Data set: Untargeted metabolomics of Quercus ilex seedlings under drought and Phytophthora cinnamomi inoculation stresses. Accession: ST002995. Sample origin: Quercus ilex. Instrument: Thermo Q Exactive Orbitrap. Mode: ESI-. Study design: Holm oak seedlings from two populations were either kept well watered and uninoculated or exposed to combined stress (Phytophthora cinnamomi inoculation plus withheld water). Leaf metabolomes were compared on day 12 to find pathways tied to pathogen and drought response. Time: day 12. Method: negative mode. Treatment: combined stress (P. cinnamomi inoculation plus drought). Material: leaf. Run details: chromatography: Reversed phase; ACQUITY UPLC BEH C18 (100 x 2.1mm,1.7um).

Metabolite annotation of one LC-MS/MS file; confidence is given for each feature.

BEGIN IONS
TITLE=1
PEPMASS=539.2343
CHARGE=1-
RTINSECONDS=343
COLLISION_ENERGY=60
59.0139 100 C2H3O2-
68.9958 70
71.0138 29 C3H3O2-
73.0296 13 C3H5O2-
85.0294 12 C4H5O2-
89.0247 14 C3H5O3-
101.0245 17 C4H5O3-
112.9855 41
122.0378 10 C7H6O2-•
125.0246 8 C6H5O3-
135.0453 16 C8H7O2-
137.0246 9 C7H5O3-
139.1127 32 C9H15O-
151.0616 22 C5H11O5-
167.0717 17 C9H11O3-
180.0797 9
181.1237 15 C11H17O2-
183.1027 99 C10H15O3-
183.1488 8
197.1186 11 C11H17O3-
225.1128 40 C12H17O4-
243.1240 17 C12H19O5-
295.1036 9 C11H19O9-
334.7459 8
377.1625 34
377.3504 8
521.2231 15 C23H37O13-
539.2347 90 precursor
END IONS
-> Ion C23H39O14-, likely [M-H]- of C23H40O14; structure open. Estimated probability 0.94.

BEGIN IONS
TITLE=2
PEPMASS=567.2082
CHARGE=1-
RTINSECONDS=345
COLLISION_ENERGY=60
59.0139 40 C2H3O2-
68.9957 12
71.0139 22 C3H3O2-
85.0295 6 C4H5O2-
89.0245 14 C3H5O3-
99.9259 4
101.0247 4 C4H5O3-
112.9855 5
116.9285 10
121.0300 4 C7H5O2-
123.0088 4
124.0171 5
167.0712 5 C9H11O3-
256.0380 4
271.0634 4
277.0504 3
279.0678 3
283.0629 5
325.1073 5
329.1020 4
341.1039 9 C19H17O6-
343.1187 4 C19H19O6-
356.1289 9
359.1134 6 C19H19O7-
371.1505 22 C21H23O6-
374.1376 12 C20H22O7-•
389.1612 100 C21H25O7-
521.2032 30 C26H33O11-
END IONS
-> Ion formula C27H35O13-; adduct and structure open. Estimated probability 1.00.

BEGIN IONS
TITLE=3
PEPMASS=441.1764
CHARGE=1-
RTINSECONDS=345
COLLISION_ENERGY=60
59.0139 100 C2H3O2-
71.0139 39 C3H3O2-
85.0296 11 C4H5O2-
89.0246 27 C3H5O3-
95.0139 3
101.0245 19 C4H5O3-
107.0502 3
109.0295 7 C6H5O2-
113.0245 10 C5H5O3-
119.0350 12 C4H7O4-
133.0660 9 C9H9O-
139.0767 9 C8H11O2-
217.1242 3
330.1323 16 C15H22O8-•
397.1870 3
441.1772 7 precursor
END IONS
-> Ion C21H29O10-, likely [M-H]- of C21H30O10; structure open. Likely class: Prenol lipids. Estimated probability 0.99.
Structure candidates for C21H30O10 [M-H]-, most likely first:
- CC(C=CC1(O)C(C)=CC(=O)CC1(C)COC1OC(CO)C(O)C(O)C1O)=CC(=O)O, p=46%
- CC(C=CC1(O)C(COC2OC(CO)C(O)C(O)C2O)=CC(=O)CC1(C)C)=CC(=O)O, p=11%
- other, p=43%

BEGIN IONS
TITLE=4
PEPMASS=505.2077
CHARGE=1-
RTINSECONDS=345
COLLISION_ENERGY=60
59.0139 93 C2H3O2-
68.9957 10
71.0139 15 C3H3O2-
73.0295 11 C3H5O2-
85.0295 12 C4H5O2-
89.0246 8 C3H5O3-
108.0218 13 C6H4O2-•
109.0296 30 C6H5O2-
144.0582 10
159.0450 18 C10H7O2-
171.0458 7 C11H7O2-
172.0531 12 C11H8O2-•
173.0609 11 C11H9O2-
213.0545 7
241.0514 23 C14H9O4-
267.0664 18 C16H11O4-
279.0676 10
281.0820 15 C17H13O4-
283.0975 9 C17H15O4-
295.0979 13 C18H15O4-
311.0934 13 C18H15O5-
313.1075 16 C18H17O5-
326.1173 9
341.1402 47 C20H21O5-
344.1256 22
359.1505 100 C20H23O6-
475.1610 8 C24H27O10-
505.2091 68 precursor
END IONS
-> Ion formula C26H33O10-; adduct and structure open. Estimated probability 0.99.

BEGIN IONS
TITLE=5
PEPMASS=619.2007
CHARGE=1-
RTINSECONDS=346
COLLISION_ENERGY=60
68.9958 100 CF3-
78.9591 12
96.9697 8
112.9857 49 C2F3O2-
149.0243 4
150.0325 5
165.0556 5 C9H9O3-
END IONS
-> Ion formula C28H34F3O12-; adduct and structure open. Another ion of the same compound would help confirm this. Estimated probability 0.98.

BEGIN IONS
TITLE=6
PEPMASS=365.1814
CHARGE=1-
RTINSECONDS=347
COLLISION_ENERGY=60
59.0139 97 C2H3O2-
71.0139 37 C3H3O2-
85.0294 9 C4H5O2-
87.0086 4 C3H3O3-
89.0247 20 C3H5O3-
101.0245 19 C4H5O3-
113.0245 9 C5H5O3-
119.0349 7 C4H7O4-
127.1128 11 C8H15O-
155.1076 7 C9H15O2-
157.1235 31 C9H17O2-
185.1186 5 C10H17O3-
199.1337 5 C11H19O3-
203.1292 90 C10H19O4-
245.1392 6 C12H21O5-
365.1819 100 precursor
END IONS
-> Ion formula C16H29O9-; adduct and structure open. Estimated probability 1.00.

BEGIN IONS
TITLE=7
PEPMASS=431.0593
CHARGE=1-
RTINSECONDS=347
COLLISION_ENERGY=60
68.9958 100 CF3-
112.9857 41 C2F3O2-
END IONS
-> Ion C18H14F3O9-, likely [M+CF3COO]- of C16H14O7; structure open. Another ion of the same compound would help confirm this. Estimated probability 0.93.

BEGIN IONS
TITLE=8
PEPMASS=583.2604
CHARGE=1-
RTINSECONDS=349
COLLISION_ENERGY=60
59.0139 100 C2H3O2-
71.0139 27 C3H3O2-
73.0295 22 C3H5O2-
83.0141 4 C4H3O2-
85.0296 8 C4H5O2-
89.0246 14 C3H5O3-
101.0244 18 C4H5O3-
113.0246 6 C5H5O3-
119.0350 5 C4H7O4-
133.0508 6 C5H9O4-
151.0612 11 C5H11O5-
161.0459 4 C6H9O5-
175.0615 4
179.0562 3
207.1400 3
209.1183 4 C12H17O3-
225.1495 9 C13H21O3-
227.1292 41 C12H19O4-
269.1387 5 C14H21O5-
287.1492 5
295.1034 10 C11H19O9-
313.1143 14 C11H21O10-
565.2536 9
583.2618 23 precursor
END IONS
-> Ion formula C25H43O15-; adduct and structure open. Estimated probability 1.00.

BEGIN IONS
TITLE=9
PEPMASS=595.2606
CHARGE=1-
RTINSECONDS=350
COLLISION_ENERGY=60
59.0139 100 C2H3O2-
71.0140 23 C3H3O2-
73.0295 20 C3H5O2-
85.0295 14 C4H5O2-
89.0245 13 C3H5O3-
99.9261 6
100.9337 48
101.0245 17 C4H5O3-
109.0297 5 C6H5O2-
113.0246 6 C5H5O3-
115.9206 14
125.0248 5 C6H5O3-
130.9444 10
143.0355 5 C6H7O4-
161.0455 5 C6H9O5-
163.0617 10 C6H11O5-
179.0562 4 C6H11O6-
207.1395 6 C13H19O2-
225.1495 7 C13H21O3-
227.1290 45 C12H19O4-
271.0252 6
300.0269 6
301.0367 5
307.1039 8 C12H19O9-
325.1138 17 C12H21O10-
463.0914 5
577.2502 8 C26H41O14-
595.2618 33 precursor
END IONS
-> Ion C26H43O15-, likely [M-H]- of C26H44O15; structure open. Estimated probability 0.98.

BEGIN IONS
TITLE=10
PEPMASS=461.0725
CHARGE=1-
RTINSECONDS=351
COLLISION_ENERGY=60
65.0033 6 C4HO-
68.9958 33
112.9858 10
132.0217 3
141.0348 4
158.0375 7
160.0163 4
185.0249 8
186.0327 6
213.0191 3
214.0271 8
216.0071 5
241.0147 100
242.0223 32
243.0295 6 C13H7O5-
270.0173 27
271.0247 17
298.0121 27
299.0198 31
433.0728 4
461.0748 11 precursor
END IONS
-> Ion C21H17O12-, likely [M-H]- of C21H18O12; structure open. Estimated probability 0.99.

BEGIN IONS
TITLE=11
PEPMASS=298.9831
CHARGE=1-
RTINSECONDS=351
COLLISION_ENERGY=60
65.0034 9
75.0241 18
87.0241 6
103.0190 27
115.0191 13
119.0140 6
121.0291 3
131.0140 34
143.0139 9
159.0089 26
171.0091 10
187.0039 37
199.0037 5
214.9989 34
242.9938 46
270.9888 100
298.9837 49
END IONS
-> Ion C14H3O8-, likely [M-H]- of C14H4O8; structure open. Estimated probability 0.95.

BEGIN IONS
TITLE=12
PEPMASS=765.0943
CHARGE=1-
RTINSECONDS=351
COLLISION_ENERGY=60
117.0346 5 C8H5O-
145.0294 5 C9H5O2-
172.0171 3
173.0244 4
185.0248 5
200.0122 4
201.0194 4
229.0147 5
283.9958 5
299.9912 5
300.9992 100
END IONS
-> Ion C35H25O20-, likely [M-H]- of C35H26O20; structure open. Likely class: Tannins. Estimated probability 0.91.

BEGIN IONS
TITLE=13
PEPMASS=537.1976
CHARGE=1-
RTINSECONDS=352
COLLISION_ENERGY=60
59.0139 37 C2H3O2-
68.9957 3
71.0139 17 C3H3O2-
73.0295 4
85.0297 6 C4H5O2-
89.0244 13 C3H5O3-
109.0295 14 C6H5O2-
123.0452 3
159.0455 5 C10H7O2-
173.0611 5 C11H9O2-
183.1032 5 C10H15O3-
225.1140 4
241.0515 9 C14H9O4-
253.0508 4
255.0672 4 C15H11O4-
267.0659 3
295.0988 4
311.0932 6 C18H15O5-
313.1071 5
325.1133 5 C12H21O10-
326.1168 5
329.1048 4
341.1397 19 C20H21O5-
344.1272 10 C19H20O6-•
359.1504 100 C20H23O6-
491.1927 28 C25H31O10-
END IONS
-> Ion formula C26H33O12-; adduct and structure open. Likely class: Lignan glycosides. Estimated probability 1.00.

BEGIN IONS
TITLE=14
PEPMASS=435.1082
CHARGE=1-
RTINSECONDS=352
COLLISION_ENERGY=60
81.0347 32 C5H5O-
83.0139 18 C4H3O2-
93.0346 41 C6H5O-
95.0503 36 C6H7O-
97.0296 14 C5H5O2-
109.0296 37 C6H5O2-
117.0348 14 C8H5O-
119.0502 35 C8H7O-
123.0452 50 C7H7O2-
125.0245 25 C6H5O3-
137.0609 19 C8H9O2-
145.0295 15 C9H5O2-
147.0451 11 C9H7O2-
151.0398 12 C8H7O3-
161.0248 14 C9H5O3-
167.0352 44 C8H7O4-
177.0194 29 C9H5O4-
179.0353 14 C9H7O4-
189.0196 81
190.0275 12 C10H6O4-•
191.0351 10 C10H7O4-
209.0453 15 C10H9O5-
217.0146 25
219.0303 11 C11H7O5-
273.0776 11 C15H13O5-
315.0880 100 C17H15O6-
341.0668 94 C18H13O7-
345.0982 24
END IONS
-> Ion C24H19O8-, likely [M-H]- of C24H20O8; structure open. Estimated probability 0.98.

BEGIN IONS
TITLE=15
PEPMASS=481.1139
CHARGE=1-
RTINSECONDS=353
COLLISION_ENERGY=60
59.0139 9 C2H3O2-
90.9451 3
93.0347 14 C6H5O-
109.0296 23 C6H5O2-
117.0348 9 C8H5O-
119.0505 8 C8H7O-
123.0455 19 C7H7O2-
135.8876 4
145.0299 7 C9H5O2-
151.0400 6 C8H7O3-
161.0249 4
177.0197 19 C9H5O4-
187.0402 4 C11H7O3-
189.0195 36
190.0275 15 C10H6O4-•
191.0359 8 C10H7O4-
212.8096 4
216.0067 4
217.0143 10
258.0672 4
261.8873 4
271.0633 6
297.0765 9 C17H13O5-
341.0666 100 C18H13O7-
435.1085 8 C24H19O8-
END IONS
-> Best ion formula, uncertain: C25H21O10-. Estimated probability 0.84.

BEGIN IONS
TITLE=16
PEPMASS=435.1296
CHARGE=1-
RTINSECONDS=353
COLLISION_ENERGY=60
69.0347 6 C4H5O-
81.0347 28 C5H5O-
83.0140 15 C4H3O2-
93.0346 21 C6H5O-
95.0503 30 C6H7O-
97.0296 11 C5H5O2-
99.0452 10 C5H7O2-
109.0295 12
119.0503 22 C8H7O-
122.0375 6
123.0452 31 C7H7O2-
125.0245 21 C6H5O3-
137.0245 8 C7H5O3-
137.0609 17 C8H9O2-
147.0453 7 C9H7O2-
151.0401 6
165.0558 5 C9H9O3-
167.0352 39 C8H7O4-
177.0195 8
179.0351 10 C9H7O4-
189.0195 26
189.0558 8 C11H9O3-
209.0458 15 C10H9O5-
217.0144 10
273.0773 12 C15H13O5-
315.0878 100 C17H15O6-
341.0667 30
345.0981 21 C18H17O7-
END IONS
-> Formula C21H24O10, ion [M-H]-. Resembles Nothofagin (O=C(CCc1ccc(O)cc1)c1c(O)cc(O)c(C2OC(CO)C(O)C(O)C2O)c1O) but not peak for peak; possibly an isomer.

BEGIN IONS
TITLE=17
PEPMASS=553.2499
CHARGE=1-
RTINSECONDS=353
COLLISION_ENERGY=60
59.0139 100 C2H3O2-
71.0139 27 C3H3O2-
73.0296 10 C3H5O2-
83.0140 3
85.0297 7 C4H5O2-
89.0245 10 C3H5O3-
99.9259 8
101.0245 14 C4H5O3-
113.0246 6 C5H5O3-
116.9287 21
119.0353 4
121.0506 9 C4H9O4-
161.0462 4
207.1391 4
209.1182 6 C12H17O3-
225.1494 11 C13H21O3-
227.1292 36 C12H19O4-
265.0938 10 C10H17O8-
283.1039 19 C10H19O9-
535.2427 8
553.2512 16 precursor
END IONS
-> Ion formula C24H41O14-; adduct and structure open. Estimated probability 0.99.

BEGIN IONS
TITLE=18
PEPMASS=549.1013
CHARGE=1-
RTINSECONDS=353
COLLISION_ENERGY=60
68.9958 100 CF3-
81.0346 8 C5H5O-
83.0139 4 C4H3O2-
93.0346 5 C6H5O-
95.0504 9 C6H7O-
99.0454 4
112.9857 40 C2F3O2-
119.0504 8 C8H7O-
123.0452 8 C7H7O2-
125.0244 9 C6H5O3-
137.0607 6 C8H9O2-
167.0352 17 C8H7O4-
179.0348 5 C9H7O4-
209.0450 3
273.0775 4
315.0878 50 C17H15O6-
345.0981 14 C18H17O7-
END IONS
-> Ion formula C26H20F3O10-; adduct and structure open. Another ion of the same compound would help confirm this. Estimated probability 0.96.

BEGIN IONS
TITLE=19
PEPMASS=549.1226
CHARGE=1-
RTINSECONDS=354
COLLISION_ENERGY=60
68.9958 100 CF3-
81.0346 9 C5H5O-
83.0140 5 C4H3O2-
93.0348 5
95.0503 10 C6H7O-
97.0295 5 C5H5O2-
99.0452 4
112.9857 38 C2F3O2-
119.0505 8 C8H7O-
123.0454 10 C7H7O2-
125.0244 9 C6H5O3-
137.0608 9 C8H9O2-
167.0350 18 C8H7O4-
179.0352 6 C9H7O4-
209.0458 3
273.0768 4
315.0879 59
345.0983 16 C18H17O7-
END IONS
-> Ion formula C23H24F3O12-; adduct and structure open. Another ion of the same compound would help confirm this. Estimated probability 0.98.

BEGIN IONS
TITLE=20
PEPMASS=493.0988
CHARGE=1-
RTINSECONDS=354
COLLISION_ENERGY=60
65.0034 7 C4HO-
107.0138 8
131.0504 3
143.0506 4 C10H7O-
145.0298 3
151.0038 15
159.0456 8 C10H7O2-
171.0454 4 C11H7O2-
175.0403 5 C10H7O3-
187.0397 7 C11H7O3-
199.0408 4 C12H7O3-
203.0352 20 C11H7O4-
213.0200 5
215.0351 12 C12H7O4-
231.0303 8 C12H7O5-
242.0226 4
243.0301 11 C13H7O5-
258.0170 6
259.0252 20 C13H7O6-
270.0183 3
271.0254 18
286.0112 8
287.0200 39
315.0150 26
316.0219 6
330.0383 100 C16H10O8-•
331.0461 32 C16H11O8-
493.1003 16 precursor
END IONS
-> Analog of Myricetin-3-O-galactoside (O=c1c(OC2OC(CO)C(O)C(O)C2O)c(-c2cc(O)c(O)c(O)c2)oc2cc(O)cc(O)c12); mass difference +14.0157, +CH2. So [M-H]- of C22H22O13. Most simply one more CH2 (methylated form or homolog), position undetermined. The link is tentative.

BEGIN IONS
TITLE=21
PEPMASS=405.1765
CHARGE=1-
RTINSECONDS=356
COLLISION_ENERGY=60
59.0139 68 C2H3O2-
73.0296 4
139.1130 21 C9H15O-
181.1239 8 C11H17O2-
183.1028 25 C10H15O3-
225.1136 12 C12H17O4-
243.1240 100 C12H19O5-
285.1347 44 C14H21O6-
345.1560 5 C16H25O8-
END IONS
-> Ion C18H29O10-, likely [M-H]- of C18H30O10; structure open. Estimated probability 0.98.

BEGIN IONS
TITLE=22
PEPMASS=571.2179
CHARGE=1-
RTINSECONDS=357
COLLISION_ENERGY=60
93.0346 14 C6H5O-
121.0296 23 C7H5O2-
122.0375 25 C7H6O2-•
135.0451 9 C8H7O2-
149.0245 42 C8H5O3-
150.0323 100 C8H6O3-•
151.0402 5 C8H7O3-
164.0482 5
165.0558 87 C9H9O3-
180.0434 8
195.0665 27 C10H11O4-
212.0488 5
227.0356 3
228.0433 4
256.0381 6
271.0996 4
283.0981 4 C17H15O4-
311.0930 7 C18H15O5-
315.0885 5 C17H15O6-
326.1162 5
327.0874 5 C18H15O6-
327.1243 5 C19H19O5-
330.1112 5
342.1100 7
345.1345 43 C19H21O6-
357.1355 8 C20H21O6-
493.1870 27 C28H29O8-
523.1981 17 C29H31O9-
END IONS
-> Ion C30H35O11-, likely [M-H]- of C30H36O11; structure open. Estimated probability 0.99.
